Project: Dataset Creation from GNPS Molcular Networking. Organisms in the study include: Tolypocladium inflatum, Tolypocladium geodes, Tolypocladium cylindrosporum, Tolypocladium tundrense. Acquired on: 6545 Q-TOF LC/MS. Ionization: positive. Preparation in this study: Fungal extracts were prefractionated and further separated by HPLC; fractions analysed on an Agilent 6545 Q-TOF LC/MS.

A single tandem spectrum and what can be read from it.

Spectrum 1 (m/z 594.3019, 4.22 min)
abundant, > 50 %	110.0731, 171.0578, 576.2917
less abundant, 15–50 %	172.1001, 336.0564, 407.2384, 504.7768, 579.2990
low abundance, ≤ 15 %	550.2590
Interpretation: Ion C31H38F2N7O3+; neutral C31H37F2N7O3, RDBE 16; structure open.
Peaks: m/z 171.0578 C4H9F2N2O3+; m/z 336.0564 C18H8F2N3O2+; m/z 550.2590 C30H34F2N5O3+ (CH4N2 lost); m/z 576.2917 C31H36F2N7O2+ (H2O lost)
